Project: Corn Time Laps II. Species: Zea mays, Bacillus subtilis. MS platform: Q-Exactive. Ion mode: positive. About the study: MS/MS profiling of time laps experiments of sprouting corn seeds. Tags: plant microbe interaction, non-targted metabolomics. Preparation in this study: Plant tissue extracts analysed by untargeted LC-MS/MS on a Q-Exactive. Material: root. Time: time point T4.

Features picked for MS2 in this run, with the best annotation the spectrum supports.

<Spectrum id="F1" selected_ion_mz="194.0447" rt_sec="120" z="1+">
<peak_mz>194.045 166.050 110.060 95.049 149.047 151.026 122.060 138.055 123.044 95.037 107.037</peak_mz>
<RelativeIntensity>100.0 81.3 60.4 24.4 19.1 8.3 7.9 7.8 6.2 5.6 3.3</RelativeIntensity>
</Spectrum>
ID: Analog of Coixol (COc1ccc2[nH]c(=O)oc2c1); mass difference +27.9949, +CO. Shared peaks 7, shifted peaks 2. That gives C9H7NO4 ([M+H]+). The scaffold is a hypothesis.
Peak formulas, by exact mass: 194.045: C9H8NO4+ (precursor) | 166.050: C8H8NO3+ (loss of CO) | 151.026: C7H5NO3+• | 138.055: C7H8NO2+ (loss of C2O2) | 123.044: C7H7O2+ (loss of C2HNO2) | 122.060: C7H8NO+ (loss of C2O3) | 110.060: C6H8NO+ (loss of C3O3) | 95.049: C6H7O+ (loss of C3HNO3)

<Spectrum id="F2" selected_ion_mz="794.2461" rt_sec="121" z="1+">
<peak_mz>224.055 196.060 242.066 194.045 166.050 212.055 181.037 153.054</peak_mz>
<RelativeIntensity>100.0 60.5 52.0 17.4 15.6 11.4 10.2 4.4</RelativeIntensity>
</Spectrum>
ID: Unknown.

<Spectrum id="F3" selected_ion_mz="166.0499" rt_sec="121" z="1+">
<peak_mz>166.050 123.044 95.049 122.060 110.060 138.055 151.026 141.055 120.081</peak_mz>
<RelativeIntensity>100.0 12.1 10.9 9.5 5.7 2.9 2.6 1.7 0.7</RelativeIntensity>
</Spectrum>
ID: [M+H]+ of C8H7NO3. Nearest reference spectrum Coixol, COc1ccc2[nH]c(=O)oc2c1; the fit is partial, so an isomer is as likely. Co-elutes with F1, which gives this ion as a fragment: possibly formed in the source.
Peak formulas, by exact mass: 166.050: C8H8NO3+ (precursor) | 151.026: C7H5NO3+• | 138.055: C7H8NO2+ (loss of CO) | 123.044: C7H7O2+ (loss of HNCO) | 122.060: C7H8NO+ (loss of CO2) | 110.060: C6H8NO+ (loss of C2O2) | 95.049: C6H7O+ (loss of C2HNO2)

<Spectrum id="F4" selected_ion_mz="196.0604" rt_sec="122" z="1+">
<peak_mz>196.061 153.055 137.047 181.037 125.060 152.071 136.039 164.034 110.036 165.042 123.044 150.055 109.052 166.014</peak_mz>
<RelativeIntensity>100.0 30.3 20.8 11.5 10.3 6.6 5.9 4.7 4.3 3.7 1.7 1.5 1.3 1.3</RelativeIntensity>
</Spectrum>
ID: Composition C9H10NO4+; not identified further.
Peak formulas, by exact mass: 196.061: C9H10NO4+ (precursor) | 181.037: C8H7NO4+• | 166.014: C7H4NO4+ (loss of C2H6) | 165.042: C8H7NO3+• | 164.034: C8H6NO3+ (loss of CH4O) | 153.055: C8H9O3+ (loss of HNCO) | 152.071: C8H10NO2+ (loss of CO2) | 150.055: C8H8NO2+ (loss of CH2O2) | 137.047: C7H7NO2+• | 136.039: C7H6NO2+ (loss of C2H4O2) | 125.060: C7H9O2+ (loss of C2HNO2) | 123.044: C7H7O2+ (loss of C2H3NO2) | 110.036: C6H6O2+•

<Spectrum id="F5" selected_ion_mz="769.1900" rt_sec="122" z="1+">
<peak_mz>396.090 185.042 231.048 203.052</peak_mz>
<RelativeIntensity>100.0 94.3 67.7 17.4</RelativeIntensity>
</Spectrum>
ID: Composition C30H38N2NaO20+; not identified further.
Peak formulas, by exact mass: 396.090: C15H19NNaO10+ | 231.048: C7H12NaO7+ | 203.052: C6H12NaO6+ | 185.042: C6H10NaO5+

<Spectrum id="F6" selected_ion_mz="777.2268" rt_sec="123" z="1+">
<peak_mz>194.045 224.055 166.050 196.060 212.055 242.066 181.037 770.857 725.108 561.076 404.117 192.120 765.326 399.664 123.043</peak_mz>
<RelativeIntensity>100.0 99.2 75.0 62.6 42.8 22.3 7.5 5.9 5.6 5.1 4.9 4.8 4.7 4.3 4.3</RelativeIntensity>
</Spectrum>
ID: Unknown.

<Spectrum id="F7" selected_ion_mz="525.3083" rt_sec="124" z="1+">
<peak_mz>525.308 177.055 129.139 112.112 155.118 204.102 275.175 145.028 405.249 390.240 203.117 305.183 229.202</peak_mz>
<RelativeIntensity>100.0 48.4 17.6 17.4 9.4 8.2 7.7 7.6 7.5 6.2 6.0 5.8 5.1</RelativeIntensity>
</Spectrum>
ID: Likely formula C29H40N4O5 ([M+H]+, ion C29H41N4O5+).
Possible structures for C29H40N4O5 [M+H]+ (probability): 16% COc1cc(C=CC(=O)N(CCCNCCCCNCCCN)C(=O)C=Cc2ccc(O)cc2)ccc1O | 9% COc1cc(C=CC(=O)N2CCCCNCCCNC(c3ccc(O)cc3)CC(=O)NCCC2)ccc1O (in silico) | 75% none of these
Peak formulas, by exact mass: 525.308: C29H41N4O5+ (precursor) | 405.249: C21H33N4O4+ | 305.183: C12H25N4O5+ | 275.175: C16H23N2O2+ | 229.202: C11H25N4O+ | 204.102: C12H14NO2+ | 203.117: C12H15N2O+ | 177.055: C10H9O3+ | 155.118: C8H15N2O+ | 145.028: C9H5O2+ | 129.139: C7H17N2+ | 112.112: C7H14N+

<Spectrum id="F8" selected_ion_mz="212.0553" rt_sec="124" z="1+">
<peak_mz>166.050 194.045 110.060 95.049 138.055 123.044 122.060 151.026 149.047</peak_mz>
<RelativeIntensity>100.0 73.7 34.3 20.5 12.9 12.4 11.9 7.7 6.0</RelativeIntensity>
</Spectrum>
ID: Composition C9H10NO5+; not identified further. Class: Benzoxazines.
Peak formulas, by exact mass: 194.045: C9H8NO4+ (loss of H2O) | 166.050: C8H8NO3+ (loss of CH2O2) | 138.055: C7H8NO2+ (loss of C2H2O3) | 123.044: C7H7O2+ (loss of C2H3NO3) | 122.060: C7H8NO+ (loss of C2H2O4) | 110.060: C6H8NO+ | 95.049: C6H7O+

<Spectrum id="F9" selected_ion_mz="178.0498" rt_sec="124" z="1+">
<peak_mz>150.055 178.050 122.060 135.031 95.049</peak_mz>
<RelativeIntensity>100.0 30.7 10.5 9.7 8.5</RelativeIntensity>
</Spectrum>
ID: Composition C9H8NO3+; not identified further.
Peak formulas, by exact mass: 178.050: C9H8NO3+ (precursor) | 150.055: C8H8NO2+ (loss of CO) | 122.060: C7H8NO+ (loss of C2O2) | 95.049: C6H7O+ (loss of C3HNO2)

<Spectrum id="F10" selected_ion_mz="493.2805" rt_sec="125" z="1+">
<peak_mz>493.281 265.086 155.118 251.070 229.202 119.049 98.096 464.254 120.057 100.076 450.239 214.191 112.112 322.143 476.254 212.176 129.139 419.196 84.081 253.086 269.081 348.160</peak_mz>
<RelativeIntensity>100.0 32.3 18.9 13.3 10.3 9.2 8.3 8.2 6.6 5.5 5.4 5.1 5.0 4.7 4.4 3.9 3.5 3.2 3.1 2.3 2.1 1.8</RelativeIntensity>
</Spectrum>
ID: Composition C28H37N4O4+; not identified further. May be an in-source fragment.
Peak formulas, by exact mass: 493.281: C28H37N4O4+ (precursor) | 476.254: C28H34N3O4+ (loss of NH3) | 464.254: C27H34N3O4+ (loss of CH3N) | 450.239: C26H32N3O4+ (loss of C2H5N) | 419.196: C25H27N2O4+ (loss of C3H10N2) | 348.160: C22H22NO3+ | 322.143: C20H20NO3+ | 269.081: C16H13O4+ | 265.086: C17H13O3+ | 253.086: C16H13O3+ | 251.070: C16H11O3+ | 229.202: C11H25N4O+ | 214.191: C11H24N3O+ | 212.176: C11H22N3O+ | 155.118: C8H15N2O+ | 129.139: C7H17N2+ | 120.057: C8H8O+• | 119.049: C8H7O+ | 112.112: C7H14N+ | 100.076: C5H10NO+ | 98.096: C6H12N+ | 84.081: C5H10N+

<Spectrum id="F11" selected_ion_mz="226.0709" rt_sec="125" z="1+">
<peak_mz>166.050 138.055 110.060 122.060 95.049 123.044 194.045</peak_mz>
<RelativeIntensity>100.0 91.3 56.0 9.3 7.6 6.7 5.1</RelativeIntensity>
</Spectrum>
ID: Composition C10H12NO5+; not identified further. May be an in-source fragment.
Peak formulas, by exact mass: 194.045: C9H8NO4+ (loss of CH4O) | 166.050: C8H8NO3+ (loss of C2H4O2) | 138.055: C7H8NO2+ (loss of C3H4O3) | 123.044: C7H7O2+ | 122.060: C7H8NO+ | 110.060: C6H8NO+ | 95.049: C6H7O+

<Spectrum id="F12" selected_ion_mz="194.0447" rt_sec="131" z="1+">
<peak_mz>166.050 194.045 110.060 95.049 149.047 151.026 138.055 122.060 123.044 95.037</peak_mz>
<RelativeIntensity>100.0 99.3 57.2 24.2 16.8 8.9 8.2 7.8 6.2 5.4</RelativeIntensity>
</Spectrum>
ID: Composition C9H8NO4+; not identified further.
Peak formulas, by exact mass: 194.045: C9H8NO4+ (precursor) | 166.050: C8H8NO3+ (loss of CO) | 149.047: C8H7NO2+• | 138.055: C7H8NO2+ (loss of C2O2) | 123.044: C7H7O2+ (loss of C2HNO2) | 122.060: C7H8NO+ (loss of C2O3) | 110.060: C6H8NO+ (loss of C3O3) | 95.049: C6H7O+ (loss of C3HNO3)
